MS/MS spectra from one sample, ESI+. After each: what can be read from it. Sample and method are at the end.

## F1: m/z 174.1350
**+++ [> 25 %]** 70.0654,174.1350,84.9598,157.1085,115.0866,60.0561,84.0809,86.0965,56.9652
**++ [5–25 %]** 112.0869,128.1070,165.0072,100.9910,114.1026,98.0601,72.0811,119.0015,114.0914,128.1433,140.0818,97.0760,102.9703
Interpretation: C6H16N5O+; most likely C6H15N5O as [M+H]+. No structure assigned. Eluted at 1.8 min.
Peaks:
- 70.0654 C4H8N+ loss of C2H8N4O
- 72.0811 C4H10N+ loss of C2H6N4O
- 97.0760 C5H9N2+ loss of CH7N3O
- 112.0869 C5H10N3+ loss of CH6N2O
- 114.1026 C5H12N3+ loss of CH4N2O
- 115.0866 C5H11N2O+ loss of CH5N3
- 157.1085 C6H13N4O+ loss of NH3
- 174.1350 C6H16N5O+ precursor
Candidates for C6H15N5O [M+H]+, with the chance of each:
- 2-amino-5-carbamimidamidopentanimidic acid, N=C(N)NCCCC(N)C(N)=O, p=16%
- something else, p=84%

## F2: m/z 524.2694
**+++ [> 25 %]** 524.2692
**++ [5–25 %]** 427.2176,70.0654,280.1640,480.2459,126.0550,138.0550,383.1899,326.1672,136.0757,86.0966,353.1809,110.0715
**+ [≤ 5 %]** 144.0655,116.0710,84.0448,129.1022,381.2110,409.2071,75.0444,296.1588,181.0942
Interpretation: C22H39N5NaO8+; most likely C22H39N5O8 as [M+Na]+. No structure assigned. Eluted at 1.9 min.
Peaks:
- 70.0654 C4H8N+
- 75.0444 C3H7O2+
- 84.0448 C4H6NO+
- 86.0966 C5H12N+
- 110.0715 C5H8N3+
- 116.0710 C5H10NO2+
- 126.0550 C6H8NO2+
- 129.1022 C6H13N2O+
- 136.0757 C8H10NO+
- 138.0550 C7H8NO2+
- 144.0655 C6H10NO3+
- 181.0942 C7H14N2NaO2+
- 383.1899 C15H28N4NaO6+ loss of C7H11NO2
- 524.2692 C22H39N5NaO8+ precursor

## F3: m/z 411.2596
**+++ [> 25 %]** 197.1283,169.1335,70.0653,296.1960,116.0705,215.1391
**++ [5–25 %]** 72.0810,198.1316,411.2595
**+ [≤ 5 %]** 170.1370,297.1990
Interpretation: C20H35N4O5+; most likely C20H34N4O5 as [M+H]+. No structure assigned. Likely class: Polypeptides. Eluted at 2.4 min.
Peaks:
- 70.0653 C4H8N+
- 72.0810 C4H10N+
- 116.0705 C5H10NO2+
- 169.1335 C9H17N2O+
- 197.1283 C10H17N2O2+
- 215.1391 C10H19N2O3+ loss of C10H16N2O2
- 296.1960 C15H26N3O3+ loss of C5H9NO2
- 411.2595 C20H35N4O5+ precursor
Candidates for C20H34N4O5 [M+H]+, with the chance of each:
- CC(C)C(N)C(=O)N1CCCC1C(=O)NC(C(=O)N1CCCC1C(=O)O)C(C)C (in silico), p=21%
- Pro-Val-Val-Pro, CC(C)C(NC(=O)C1CCCN1)C(=O)NC(C(=O)N1CCCC1C(=O)O)C(C)C, p=4%
- something else, p=75%

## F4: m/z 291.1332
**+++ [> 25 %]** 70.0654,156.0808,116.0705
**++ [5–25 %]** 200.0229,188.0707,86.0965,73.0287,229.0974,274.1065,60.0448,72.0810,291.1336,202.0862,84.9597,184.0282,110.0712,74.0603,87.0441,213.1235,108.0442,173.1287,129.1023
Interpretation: C15H19N2O4+; most likely C15H18N2O4 as [M+H]+. No structure assigned. Eluted at 2.0 min.
Peaks:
- 60.0448 C2H6NO+
- 70.0654 C4H8N+
- 72.0810 C4H10N+
- 73.0287 C3H5O2+
- 74.0603 C3H8NO+
- 86.0965 C5H12N+
- 87.0441 C4H7O2+
- 108.0442 C6H6NO+ loss of C9H13NO3
- 116.0705 C5H10NO2+ loss of C10H9NO2
- 129.1023 C6H13N2O+ loss of C9H6O3
- 156.0808 C11H10N+ loss of C4H9NO4
- 188.0707 C11H10NO2+ loss of C4H9NO2
- 202.0862 C12H12NO2+ loss of C3H7NO2
- 229.0974 C13H13N2O2+ loss of C2H6O2
- 274.1065 C15H16NO4+ loss of NH3
- 291.1336 C15H19N2O4+ precursor

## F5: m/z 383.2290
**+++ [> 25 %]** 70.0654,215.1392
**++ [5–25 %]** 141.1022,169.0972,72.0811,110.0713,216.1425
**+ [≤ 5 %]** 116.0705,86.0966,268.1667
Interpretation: C18H31N4O5+; most likely C18H30N4O5 as [M+H]+. No structure assigned. Likely class: Polypeptides. Eluted at 1.6 min.
Peaks:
- 70.0654 C4H8N+
- 72.0811 C4H10N+
- 110.0713 C5H8N3+
- 116.0705 C5H10NO2+
- 141.1022 C7H13N2O+
- 169.0972 C8H13N2O2+
- 215.1392 C10H19N2O3+ loss of C8H12N2O2
Candidates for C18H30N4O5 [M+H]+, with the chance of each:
- CC(NC(=O)C1CCCN1)C(=O)N1CCCC1C(=O)NC(C(=O)O)C(C)C (in silico), p=21%
- something else, p=79%

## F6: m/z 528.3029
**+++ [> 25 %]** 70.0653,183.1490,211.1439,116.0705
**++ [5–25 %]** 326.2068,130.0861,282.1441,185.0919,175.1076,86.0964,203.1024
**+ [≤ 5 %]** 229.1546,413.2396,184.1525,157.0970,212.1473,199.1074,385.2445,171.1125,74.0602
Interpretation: C24H42N5O8+; most likely C24H41N5O8 as [M+H]+. No structure assigned. Likely class: Polypeptides. Eluted at 2.6 min.
Peaks:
- 70.0653 C4H8N+
- 86.0964 C5H12N+
- 116.0705 C5H10NO2+
- 130.0861 C6H12NO2+
- 157.0970 C7H13N2O2+
- 175.1076 C7H15N2O3+
- 183.1490 C10H19N2O+
- 185.0919 C8H13N2O3+
- 203.1024 C8H15N2O4+
- 211.1439 C11H19N2O2+
- 229.1546 C11H21N2O3+
- 282.1441 C13H20N3O4+
- 326.2068 C16H28N3O4+
- 413.2396 C19H33N4O6+ loss of C5H9NO2

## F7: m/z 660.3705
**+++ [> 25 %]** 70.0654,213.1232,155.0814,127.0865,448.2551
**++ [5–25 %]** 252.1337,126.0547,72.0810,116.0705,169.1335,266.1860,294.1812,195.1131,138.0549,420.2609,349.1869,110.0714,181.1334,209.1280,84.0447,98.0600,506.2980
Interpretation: C32H50N7O8+; most likely C32H49N7O8 as [M+H]+. No structure assigned. Likely class: Polypeptides. Eluted at 2.5 min.
Peaks:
- 70.0654 C4H8N+
- 72.0810 C4H10N+
- 84.0447 C4H6NO+
- 98.0600 C5H8NO+
- 110.0714 C5H8N3+
- 116.0705 C5H10NO2+
- 126.0547 C6H8NO2+
- 127.0865 C6H11N2O+
- 138.0549 C7H8NO2+
- 155.0814 C7H11N2O2+
- 169.1335 C9H17N2O+
- 181.1334 C10H17N2O+
- 195.1131 C10H15N2O2+
- 209.1280 C11H17N2O2+
- 213.1232 C10H17N2O3+
- 252.1337 C12H18N3O3+
- 266.1860 C14H24N3O2+
- 294.1812 C15H24N3O3+
- 448.2551 C22H34N5O5+
- 506.2980 C25H40N5O6+ loss of C7H10N2O2
Candidates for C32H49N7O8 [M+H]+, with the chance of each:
- CC(C)C(NC(=O)C1CCCN1C(=O)C1CCCN1C(=O)C1CCCN1C(=O)CN)C(=O)N1CCCC1C(=O)N1CCCC1C(=O)O (in silico), p=17%
- something else, p=83%

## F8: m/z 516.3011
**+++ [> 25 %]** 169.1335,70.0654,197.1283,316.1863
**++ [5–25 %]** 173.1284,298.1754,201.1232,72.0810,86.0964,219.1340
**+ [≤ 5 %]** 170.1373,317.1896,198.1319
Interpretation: C23H42N5O8+; most likely C23H41N5O8 as [M+H]+. No structure assigned. Likely class: Polypeptides. Eluted at 2.4 min.
Peaks:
- 70.0654 C4H8N+
- 72.0810 C4H10N+
- 86.0964 C5H12N+
- 169.1335 C9H17N2O+
- 173.1284 C8H17N2O2+
- 197.1283 C10H17N2O2+
- 201.1232 C9H17N2O3+
- 219.1340 C9H19N2O4+
- 298.1754 C14H24N3O4+
- 316.1863 C14H26N3O5+

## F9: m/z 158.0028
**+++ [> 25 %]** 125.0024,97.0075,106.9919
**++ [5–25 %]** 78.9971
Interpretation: Unknown. Eluted at 2.5 min.

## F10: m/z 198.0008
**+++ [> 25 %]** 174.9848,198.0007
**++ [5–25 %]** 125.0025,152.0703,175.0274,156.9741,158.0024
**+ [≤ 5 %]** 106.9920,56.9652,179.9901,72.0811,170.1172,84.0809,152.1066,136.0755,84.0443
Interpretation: No confident match or formula. Eluted at 2.7 min.

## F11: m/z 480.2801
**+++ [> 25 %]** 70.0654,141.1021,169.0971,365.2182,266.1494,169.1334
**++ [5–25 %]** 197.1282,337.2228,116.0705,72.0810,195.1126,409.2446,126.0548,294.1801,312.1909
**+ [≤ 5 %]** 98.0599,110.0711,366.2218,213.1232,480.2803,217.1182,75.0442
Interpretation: C23H38N5O6+; most likely C23H37N5O6 as [M+H]+. No structure assigned. Likely class: Polypeptides. Eluted at 2.4 min.
Peaks:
- 70.0654 C4H8N+
- 72.0810 C4H10N+
- 98.0599 C5H8NO+
- 110.0711 C5H8N3+
- 116.0705 C5H10NO2+
- 126.0548 C6H8NO2+
- 141.1021 C7H13N2O+
- 169.0971 C8H13N2O2+
- 169.1334 C9H17N2O+
- 195.1126 C10H15N2O2+
- 197.1282 C10H17N2O2+
- 266.1494 C13H20N3O3+
- 294.1801 C15H24N3O3+ loss of C8H14N2O3
- 312.1909 C15H26N3O4+ loss of C8H12N2O2
- 337.2228 C17H29N4O3+ loss of C6H9NO3
- 365.2182 C18H29N4O4+ loss of C5H9NO2
- 409.2446 C20H33N4O5+ loss of C3H5NO
- 480.2803 C23H38N5O6+ precursor
Candidates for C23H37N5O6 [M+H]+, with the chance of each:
- CC(N)C(=O)N1CCCC1C(=O)N1CCCC1C(=O)NC(C(=O)N1CCCC1C(=O)O)C(C)C (in silico), p=15%
- CC(N)C(=O)N1CCCC1C(=O)NC(C(=O)N1CCCC1C(=O)N1CCCC1C(=O)O)C(C)C, p=9%
- something else, p=76%

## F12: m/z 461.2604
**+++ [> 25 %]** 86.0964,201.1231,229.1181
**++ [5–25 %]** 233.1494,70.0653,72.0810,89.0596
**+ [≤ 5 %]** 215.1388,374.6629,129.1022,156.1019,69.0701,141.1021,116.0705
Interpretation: C20H37N4O8+; most likely C20H36N4O8 as [M+H]+. No structure assigned. Eluted at 2.2 min.
Peaks:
- 70.0653 C4H8N+
- 72.0810 C4H10N+
- 86.0964 C5H12N+
- 89.0596 C4H9O2+
- 129.1022 C6H13N2O+
- 201.1231 C9H17N2O3+
- 215.1388 C10H19N2O3+
- 229.1181 C10H17N2O4+
- 233.1494 C10H21N2O4+

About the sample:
Sample origin: Homo sapiens
Instrument: Q Exactive
Study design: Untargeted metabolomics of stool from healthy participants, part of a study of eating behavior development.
Clinical group: healthy
Method: C18 RP-UHPLC, Q Exactive, positive mode
Extract: ethanol-water (9:1)
Material: stool
Project: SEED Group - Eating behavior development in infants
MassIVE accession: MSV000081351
